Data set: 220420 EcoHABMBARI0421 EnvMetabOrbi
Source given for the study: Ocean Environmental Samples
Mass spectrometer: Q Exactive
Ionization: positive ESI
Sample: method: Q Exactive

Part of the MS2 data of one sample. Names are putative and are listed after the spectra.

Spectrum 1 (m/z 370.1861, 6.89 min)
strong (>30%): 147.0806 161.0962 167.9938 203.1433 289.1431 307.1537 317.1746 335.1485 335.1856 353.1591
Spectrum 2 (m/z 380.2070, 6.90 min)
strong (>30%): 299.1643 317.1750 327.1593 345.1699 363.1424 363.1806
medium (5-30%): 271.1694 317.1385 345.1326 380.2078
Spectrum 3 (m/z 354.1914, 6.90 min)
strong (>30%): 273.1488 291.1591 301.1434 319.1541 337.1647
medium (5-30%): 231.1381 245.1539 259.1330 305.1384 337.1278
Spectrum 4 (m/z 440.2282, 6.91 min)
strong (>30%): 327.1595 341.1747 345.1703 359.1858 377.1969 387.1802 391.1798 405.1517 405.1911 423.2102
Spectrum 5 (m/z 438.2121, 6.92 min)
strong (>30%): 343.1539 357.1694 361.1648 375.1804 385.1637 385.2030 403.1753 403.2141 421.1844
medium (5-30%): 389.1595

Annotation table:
1 (370.1861): The ion is C18H28NO7+.
Assigned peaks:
  147.0806 C10H11O+
  161.0962 C11H13O+
  203.1433 C14H19O+
  289.1431 C17H21O4+ loss of CH7NO3
  307.1537 C17H23O5+ loss of CH5NO2
  335.1485 C18H23O6+ loss of H2O + NH3
  353.1591 C18H25O7+ loss of NH3
2 (380.2070): Likely formula C20H26O6 ([M+NH4]+, ion C20H30NO6+).
Assigned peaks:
  271.1694 C18H23O2+
  299.1643 C19H23O3+ loss of CH7NO3
  317.1385 C18H21O5+ loss of C2H9NO
  317.1750 C19H25O4+ loss of CH5NO2
  327.1593 C20H23O4+ loss of 2 H2O + NH3
  345.1699 C20H25O5+ loss of H2O + NH3
  363.1806 C20H27O6+ loss of NH3
  380.2078 C20H30NO6+ precursor
3 (354.1914): Likely formula C18H24O6 ([M+NH4]+, ion C18H28NO6+).
Assigned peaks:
  231.1381 C15H19O2+
  245.1539 C16H21O2+
  259.1330 C16H19O3+ loss of C2H9NO3
  273.1488 C17H21O3+ loss of CH7NO3
  291.1591 C17H23O4+ loss of CH5NO2
  301.1434 C18H21O4+ loss of 2 H2O + NH3
  305.1384 C17H21O5+ loss of CH7NO
  319.1541 C18H23O5+ loss of H2O + NH3
  337.1647 C18H25O6+ loss of NH3
4 (440.2282): Likely formula C22H30O8 ([M+NH4]+, ion C22H34NO8+).
Assigned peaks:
  327.1595 C20H23O4+
  341.1747 C21H25O4+ loss of CH9NO4
  345.1703 C20H25O5+ loss of C2H9NO3
  359.1858 C21H27O5+ loss of CH7NO3
  377.1969 C21H29O6+ loss of CH5NO2
  387.1802 C22H27O6+ loss of 2 H2O + NH3
  405.1911 C22H29O7+ loss of H2O + NH3
5 (438.2121): Likely formula C22H28O8 ([M+NH4]+, ion C22H32NO8+).
Assigned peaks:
  343.1539 C20H23O5+ loss of C2H9NO3
  357.1694 C21H25O5+ loss of CH7NO3
  361.1648 C20H25O6+ loss of C2H7NO2
  375.1804 C21H27O6+ loss of CH5NO2
  385.1637 C22H25O6+ loss of 2 H2O + NH3
  389.1595 C21H25O7+ loss of CH7NO
  403.1753 C22H27O7+ loss of H2O + NH3
